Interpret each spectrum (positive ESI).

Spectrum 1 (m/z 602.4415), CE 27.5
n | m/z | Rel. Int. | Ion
1 | 55.0550 | 0.34 | C4H7+
2 | 67.0549 | 0.33 | C5H7+
3 | 79.0548 | 0.33 | C6H7+
4 | 81.0704 | 0.39 | C6H9+
5 | 91.0546 | 0.30 | C7H7+
6 | 93.0702 | 0.33 | C7H9+
7 | 95.0495 | 0.39 | C6H7O+
8 | 105.0702 | 0.36 | C8H9+
9 | 275.2001 | 1.00 | C18H27O2+
10 | 293.2107 | 0.83 | C18H29O3+
Ion formula C36H60NO6+; adduct and structure open. Estimated probability 0.98.

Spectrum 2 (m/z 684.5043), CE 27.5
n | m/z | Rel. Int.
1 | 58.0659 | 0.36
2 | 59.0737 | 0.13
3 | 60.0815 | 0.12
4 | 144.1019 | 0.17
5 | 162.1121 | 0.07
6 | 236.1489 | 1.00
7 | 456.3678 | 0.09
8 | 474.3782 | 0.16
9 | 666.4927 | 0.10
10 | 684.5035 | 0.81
Not annotated.

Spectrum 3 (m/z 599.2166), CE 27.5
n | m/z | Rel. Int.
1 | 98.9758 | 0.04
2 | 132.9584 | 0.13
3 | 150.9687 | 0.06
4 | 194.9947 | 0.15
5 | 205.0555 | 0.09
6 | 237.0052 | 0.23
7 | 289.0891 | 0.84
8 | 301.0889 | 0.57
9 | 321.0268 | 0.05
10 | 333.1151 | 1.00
No annotation.

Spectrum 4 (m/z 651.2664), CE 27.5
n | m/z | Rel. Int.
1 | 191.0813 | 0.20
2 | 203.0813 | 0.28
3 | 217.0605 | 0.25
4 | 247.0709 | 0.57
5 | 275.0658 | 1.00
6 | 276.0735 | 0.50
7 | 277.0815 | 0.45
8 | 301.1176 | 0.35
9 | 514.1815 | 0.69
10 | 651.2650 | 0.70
Unassigned.

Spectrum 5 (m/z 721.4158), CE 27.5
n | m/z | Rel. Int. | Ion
1 | 69.0342 | 0.39 | C4H5O+
2 | 81.0340 | 0.43 | C5H5O+
3 | 85.0289 | 0.50 | C4H5O2+
4 | 95.0859 | 0.50 | C7H11+
5 | 107.0857 | 0.38 | C8H11+
6 | 109.1015 | 0.42 | C8H13+
7 | 127.0390 | 0.38 | C6H7O3+
8 | 437.3407 | 1.00 | C30H45O2+
9 | 455.3518 | 0.69 | C30H47O3+
10 | 721.4158 | 0.45 | C39H61O12+ precursor
Likely formula C39H60O12 ([M+H]+, ion C39H61O12+). Estimated probability 0.92.
Ranked candidates for C39H60O12 [M+H]+: CC(C)=CC1COC23CC4(CO2)C(CCC2C5(C)CCC(OC6OC(COC(=O)CC(=O)O)C(O)C(O)C6O)C(C)(C)C5CCC24C)C3C1(C)O (in silico): 0.13; not listed: 0.87

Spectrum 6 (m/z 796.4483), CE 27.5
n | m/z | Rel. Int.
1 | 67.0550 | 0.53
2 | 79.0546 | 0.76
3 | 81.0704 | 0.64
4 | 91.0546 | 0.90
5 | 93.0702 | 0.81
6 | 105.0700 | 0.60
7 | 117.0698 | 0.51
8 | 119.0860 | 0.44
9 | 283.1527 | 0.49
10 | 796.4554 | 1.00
No annotation.

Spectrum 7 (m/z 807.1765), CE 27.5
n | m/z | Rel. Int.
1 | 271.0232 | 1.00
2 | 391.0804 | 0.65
Unassigned.

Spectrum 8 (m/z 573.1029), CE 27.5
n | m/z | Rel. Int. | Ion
1 | 153.0181 | 1.00 | C7H5O4+
2 | 285.0388 | 0.46 | C15H9O6+
3 | 311.0178 | 0.04 | 
4 | 421.0912 | 0.24 | C23H17O8+
5 | 573.1019 | 0.20 | C30H21O12+ precursor
Likely formula C30H20O12 ([M+H]+, ion C30H21O12+). Likely class: Flavonoids. Estimated probability 0.99.

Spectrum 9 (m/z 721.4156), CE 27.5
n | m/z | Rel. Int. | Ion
1 | 95.0859 | 0.69 | C7H11+
2 | 105.0702 | 0.90 | C8H9+
3 | 107.0858 | 0.67 | C8H11+
4 | 119.0857 | 0.96 | C9H11+
5 | 133.1012 | 0.79 | C10H13+
6 | 145.1012 | 0.74 | C11H13+
7 | 159.1167 | 1.00 | C12H15+
8 | 161.1322 | 0.70 | C12H17+
9 | 201.1639 | 0.68 | C15H21+
10 | 379.2991 | 0.85 | C27H39O+
Likely formula C39H60O12 ([M+H]+, ion C39H61O12+). Likely class: Steroids and steroid derivatives. Estimated probability 0.94.

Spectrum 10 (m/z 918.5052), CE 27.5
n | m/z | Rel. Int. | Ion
1 | 67.0549 | 0.56 | C5H7+
2 | 79.0547 | 0.42 | C6H7+
3 | 81.0704 | 0.66 | C6H9+
4 | 91.0546 | 0.40 | C7H7+
5 | 93.0703 | 0.60 | C7H9+
6 | 95.0859 | 0.46 | C7H11+
7 | 133.1011 | 0.55 | C10H13+
8 | 299.1484 | 1.00 | C15H23O6+
9 | 335.2575 | 0.77 | C21H35O3+
10 | 559.3621 | 0.46 | C33H51O7+
Likely formula C45H72O18 ([M+NH4]+, ion C45H76NO18+). Estimated probability 0.90.

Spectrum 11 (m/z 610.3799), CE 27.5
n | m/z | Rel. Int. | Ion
1 | 67.0549 | 0.47 | C5H7+
2 | 69.0706 | 0.48 | C5H9+
3 | 81.0704 | 1.00 | C6H9+
4 | 85.0288 | 0.67 | C4H5O2+
5 | 93.0702 | 0.51 | C7H9+
6 | 95.0859 | 0.95 | C7H11+
7 | 107.0857 | 0.40 | C8H11+
8 | 109.1015 | 0.54 | C8H13+
9 | 291.2680 | 0.37 | C20H35O+
10 | 309.2788 | 0.37 | C20H37O2+
Likely formula C29H52O12 ([M+NH4]+, ion C29H56NO12+). Estimated probability 0.97.

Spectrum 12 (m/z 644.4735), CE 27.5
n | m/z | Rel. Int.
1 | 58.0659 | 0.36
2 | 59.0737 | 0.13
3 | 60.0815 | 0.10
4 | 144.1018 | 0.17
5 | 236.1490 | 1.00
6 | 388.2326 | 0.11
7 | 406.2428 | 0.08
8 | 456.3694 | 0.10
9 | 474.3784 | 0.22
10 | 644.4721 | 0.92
Unknown.

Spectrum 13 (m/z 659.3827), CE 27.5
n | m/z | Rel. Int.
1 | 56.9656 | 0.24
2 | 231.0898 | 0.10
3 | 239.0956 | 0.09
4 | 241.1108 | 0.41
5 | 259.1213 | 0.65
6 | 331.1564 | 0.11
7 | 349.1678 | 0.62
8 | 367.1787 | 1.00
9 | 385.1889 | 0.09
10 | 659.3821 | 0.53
Not annotated.

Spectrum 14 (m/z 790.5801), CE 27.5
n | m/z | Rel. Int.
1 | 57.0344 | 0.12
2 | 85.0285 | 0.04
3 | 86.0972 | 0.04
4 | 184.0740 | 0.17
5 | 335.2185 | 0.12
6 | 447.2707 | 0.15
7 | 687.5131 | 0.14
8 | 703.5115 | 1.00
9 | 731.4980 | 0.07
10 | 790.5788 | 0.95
Unassigned.

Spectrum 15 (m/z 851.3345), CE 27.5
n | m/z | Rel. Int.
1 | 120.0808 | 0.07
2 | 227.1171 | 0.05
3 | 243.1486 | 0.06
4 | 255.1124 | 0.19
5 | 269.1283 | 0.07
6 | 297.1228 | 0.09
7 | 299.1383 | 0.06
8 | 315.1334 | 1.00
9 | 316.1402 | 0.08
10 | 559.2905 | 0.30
Unassigned.

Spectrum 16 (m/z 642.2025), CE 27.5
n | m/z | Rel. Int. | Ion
1 | 69.0341 | 0.44 | C4H5O+
2 | 83.0497 | 0.55 | C5H7O+
3 | 131.0491 | 0.25 | C9H7O+
4 | 137.0596 | 0.99 | C8H9O2+
5 | 163.0388 | 1.00 | C9H7O3+
6 | 187.0751 | 0.26 | C12H11O2+
7 | 269.0437 | 0.45 | C15H9O5+
8 | 287.0544 | 0.23 | C15H11O6+
9 | 297.0387 | 0.37 | C16H9O6+
10 | 477.1018 | 0.34 | C22H21O12+
Likely formula C28H32O16 ([M+NH4]+, ion C28H36NO16+). Estimated probability 0.85.

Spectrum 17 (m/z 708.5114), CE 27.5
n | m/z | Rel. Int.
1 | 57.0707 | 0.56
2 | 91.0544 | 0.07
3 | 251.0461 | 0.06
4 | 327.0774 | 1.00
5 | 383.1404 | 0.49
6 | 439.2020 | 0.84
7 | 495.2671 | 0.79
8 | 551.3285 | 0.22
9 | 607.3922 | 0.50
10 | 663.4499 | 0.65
Not annotated.

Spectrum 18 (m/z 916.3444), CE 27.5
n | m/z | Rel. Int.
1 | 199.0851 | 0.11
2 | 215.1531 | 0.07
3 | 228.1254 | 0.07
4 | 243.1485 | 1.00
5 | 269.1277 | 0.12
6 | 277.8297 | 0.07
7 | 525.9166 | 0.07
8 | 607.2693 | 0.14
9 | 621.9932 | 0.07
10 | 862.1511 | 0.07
No annotation.

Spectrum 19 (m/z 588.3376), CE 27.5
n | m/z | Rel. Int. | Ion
1 | 55.0551 | 0.55 | C4H7+
2 | 67.0549 | 0.49 | C5H7+
3 | 79.0548 | 0.52 | C6H7+
4 | 91.0546 | 0.97 | C7H7+
5 | 93.0702 | 0.50 | C7H9+
6 | 105.0703 | 0.66 | C8H9+
7 | 117.0701 | 0.50 | C9H9+
8 | 129.0700 | 0.62 | C10H9+
9 | 131.0852 | 0.47 | C10H11+
10 | 391.2471 | 1.00 | C23H35O5+
Likely formula C29H46O11 ([M+NH4]+, ion C29H50NO11+). Estimated probability 0.94.

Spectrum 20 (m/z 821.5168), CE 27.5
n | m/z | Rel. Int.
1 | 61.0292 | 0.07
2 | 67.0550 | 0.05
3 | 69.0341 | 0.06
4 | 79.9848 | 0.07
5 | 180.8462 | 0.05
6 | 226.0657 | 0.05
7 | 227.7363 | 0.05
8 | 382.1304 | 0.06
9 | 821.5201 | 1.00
Not annotated.

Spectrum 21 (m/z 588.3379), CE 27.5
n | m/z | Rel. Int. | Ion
1 | 67.0550 | 0.43 | C5H7+
2 | 79.0547 | 0.56 | C6H7+
3 | 81.0704 | 0.42 | C6H9+
4 | 91.0546 | 1.00 | C7H7+
5 | 93.0702 | 0.49 | C7H9+
6 | 105.0702 | 0.65 | C8H9+
7 | 117.0701 | 0.98 | C9H9+
8 | 129.0699 | 0.64 | C10H9+
9 | 131.0855 | 0.61 | C10H11+
10 | 143.0854 | 0.39 | C11H11+
Likely formula C29H46O11 ([M+NH4]+, ion C29H50NO11+). Estimated probability 0.95.

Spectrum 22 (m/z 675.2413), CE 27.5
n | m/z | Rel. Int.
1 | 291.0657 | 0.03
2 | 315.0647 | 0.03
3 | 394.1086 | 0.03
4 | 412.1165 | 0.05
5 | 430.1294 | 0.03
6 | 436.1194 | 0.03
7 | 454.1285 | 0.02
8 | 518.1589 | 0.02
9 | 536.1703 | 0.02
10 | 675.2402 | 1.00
Not annotated.

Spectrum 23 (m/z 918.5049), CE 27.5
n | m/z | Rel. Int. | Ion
1 | 67.0549 | 0.65 | C5H7+
2 | 79.0547 | 0.55 | C6H7+
3 | 81.0704 | 0.75 | C6H9+
4 | 91.0546 | 0.44 | C7H7+
5 | 93.0702 | 0.62 | C7H9+
6 | 95.0859 | 0.51 | C7H11+
7 | 133.1011 | 0.56 | C10H13+
8 | 299.1484 | 0.92 | C15H23O6+
9 | 335.2574 | 1.00 | C21H35O3+
10 | 559.3620 | 0.84 | C33H51O7+
Likely formula C45H72O18 ([M+NH4]+, ion C45H76NO18+). Estimated probability 0.90.

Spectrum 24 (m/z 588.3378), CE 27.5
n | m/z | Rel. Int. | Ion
1 | 67.0549 | 0.39 | C5H7+
2 | 79.0548 | 0.56 | C6H7+
3 | 81.0704 | 0.40 | C6H9+
4 | 91.0546 | 1.00 | C7H7+
5 | 93.0702 | 0.34 | C7H9+
6 | 105.0702 | 0.39 | C8H9+
7 | 117.0701 | 0.51 | C9H9+
8 | 129.0701 | 0.35 | C10H9+
9 | 131.0854 | 0.47 | C10H11+
10 | 143.0856 | 0.32 | C11H11+
Likely formula C29H46O11 ([M+NH4]+, ion C29H50NO11+). Estimated probability 0.96.

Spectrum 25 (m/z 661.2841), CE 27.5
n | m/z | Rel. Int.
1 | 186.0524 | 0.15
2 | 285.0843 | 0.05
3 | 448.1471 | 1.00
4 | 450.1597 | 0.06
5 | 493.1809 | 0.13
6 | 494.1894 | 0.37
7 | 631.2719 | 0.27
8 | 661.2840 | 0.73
No annotation.

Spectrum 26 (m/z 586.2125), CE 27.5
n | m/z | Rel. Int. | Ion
1 | 122.0362 | 0.05 | 
2 | 137.0595 | 1.00 | C8H9O2+
Likely formula C26H32O14 ([M+NH4]+, ion C26H36NO14+). Estimated probability 0.97.

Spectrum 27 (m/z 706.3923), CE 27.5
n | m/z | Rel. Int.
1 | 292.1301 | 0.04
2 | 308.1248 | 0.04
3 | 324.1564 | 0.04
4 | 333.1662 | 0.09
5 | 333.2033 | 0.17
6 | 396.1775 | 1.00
No confident match or formula.

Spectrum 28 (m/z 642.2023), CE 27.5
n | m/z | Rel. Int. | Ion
1 | 69.0342 | 0.40 | C4H5O+
2 | 81.0340 | 0.16 | C5H5O+
3 | 83.0496 | 0.51 | C5H7O+
4 | 137.0234 | 0.18 | C7H5O3+
5 | 137.0596 | 0.38 | C8H9O2+
6 | 163.0387 | 1.00 | C9H7O3+
7 | 269.0439 | 0.56 | C15H9O5+
8 | 287.0543 | 0.27 | C15H11O6+
9 | 297.0386 | 0.41 | C16H9O6+
10 | 477.1017 | 0.30 | C22H21O12+
Ion formula C28H36NO16+; adduct and structure open. Estimated probability 0.92.

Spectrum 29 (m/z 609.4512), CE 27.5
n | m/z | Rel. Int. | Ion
1 | 55.0550 | 0.26 | C4H7+
2 | 67.0549 | 0.36 | C5H7+
3 | 81.0704 | 0.36 | C6H9+
4 | 95.0859 | 0.28 | C7H11+
5 | 143.0854 | 0.24 | C11H11+
6 | 157.1011 | 0.25 | C12H13+
7 | 169.1009 | 0.27 | C13H13+
8 | 183.1167 | 0.30 | C14H15+
9 | 591.4390 | 0.25 | 
10 | 609.4503 | 1.00 | C39H61O5+ precursor
Ion formula C39H61O5+; adduct and structure open. Estimated probability 0.95.

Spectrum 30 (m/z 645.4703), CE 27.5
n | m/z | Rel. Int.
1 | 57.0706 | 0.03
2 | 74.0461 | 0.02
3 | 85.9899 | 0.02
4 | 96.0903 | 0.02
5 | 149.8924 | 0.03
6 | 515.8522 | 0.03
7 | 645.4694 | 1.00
No confident match or formula.

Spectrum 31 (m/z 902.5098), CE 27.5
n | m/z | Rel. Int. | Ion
1 | 67.0549 | 0.50 | C5H7+
2 | 79.0548 | 0.43 | C6H7+
3 | 81.0704 | 0.53 | C6H9+
4 | 93.0702 | 0.63 | C7H9+
5 | 95.0859 | 0.65 | C7H11+
6 | 135.1168 | 0.49 | C10H15+
7 | 163.1115 | 0.54 | C11H15O+
8 | 227.1276 | 0.52 | C12H19O4+
9 | 335.2574 | 0.87 | C21H35O3+
10 | 543.3671 | 1.00 | C33H51O6+
Likely formula C45H72O17 ([M+NH4]+, ion C45H76NO17+). Estimated probability 0.93.

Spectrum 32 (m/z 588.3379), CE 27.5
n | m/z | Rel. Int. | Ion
1 | 67.0549 | 0.54 | C5H7+
2 | 79.0548 | 0.72 | C6H7+
3 | 81.0704 | 0.50 | C6H9+
4 | 91.0546 | 1.00 | C7H7+
5 | 93.0702 | 0.51 | C7H9+
6 | 105.0701 | 0.59 | C8H9+
7 | 117.0700 | 0.96 | C9H9+
8 | 129.0698 | 0.60 | C10H9+
9 | 131.0855 | 0.70 | C10H11+
10 | 141.0697 | 0.66 | C11H9+
Likely formula C29H46O11 ([M+NH4]+, ion C29H50NO11+). Estimated probability 0.96.

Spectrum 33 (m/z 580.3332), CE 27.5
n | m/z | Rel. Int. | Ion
1 | 67.0549 | 0.81 | C5H7+
2 | 69.0706 | 0.57 | C5H9+
3 | 79.0547 | 0.43 | C6H7+
4 | 81.0704 | 1.00 | C6H9+
5 | 91.0546 | 0.44 | C7H7+
6 | 93.0703 | 0.38 | C7H9+
7 | 95.0859 | 0.53 | C7H11+
8 | 105.0702 | 0.44 | C8H9+
9 | 119.0857 | 0.30 | C9H11+
10 | 349.2360 | 0.41 | 
Likely formula C27H46O12 ([M+NH4]+, ion C27H50NO12+). Estimated probability 0.95.

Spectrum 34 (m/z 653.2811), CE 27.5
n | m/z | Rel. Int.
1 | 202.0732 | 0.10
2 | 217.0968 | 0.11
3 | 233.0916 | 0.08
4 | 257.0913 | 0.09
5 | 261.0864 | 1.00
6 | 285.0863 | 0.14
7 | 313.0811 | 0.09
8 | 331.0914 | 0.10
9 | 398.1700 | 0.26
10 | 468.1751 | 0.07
Unassigned.

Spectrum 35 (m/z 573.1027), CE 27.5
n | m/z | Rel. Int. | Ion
1 | 153.0181 | 1.00 | C7H5O4+
2 | 285.0389 | 0.48 | C15H9O6+
3 | 421.0911 | 0.24 | C23H17O8+
4 | 573.1020 | 0.13 | C30H21O12+ precursor
Likely formula C30H20O12 ([M+H]+, ion C30H21O12+). Likely class: Flavonoids. Estimated probability 0.99.

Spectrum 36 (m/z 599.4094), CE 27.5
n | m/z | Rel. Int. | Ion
1 | 93.0702 | 0.40 | C7H9+
2 | 105.0701 | 0.52 | C8H9+
3 | 119.0855 | 0.43 | C9H11+
4 | 145.1010 | 0.29 | C11H13+
5 | 147.0805 | 0.39 | C10H11O+
6 | 157.1013 | 0.29 | C12H13+
7 | 165.0907 | 0.71 | C10H13O2+
8 | 203.1431 | 0.28 | C14H19O+
9 | 221.1532 | 1.00 | C14H21O2+
10 | 599.4121 | 0.97 | C40H55O4+ precursor
Ion formula C40H55O4+; adduct and structure open. Likely class: Prenol lipids. Estimated probability 0.96.

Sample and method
Species named by the depositors: Alsophila spinulosa
Mass spectrometer: Q Exactive
Project: Reference metabolome of Alsophila spinulosa, several tissues, redundant spectra removed
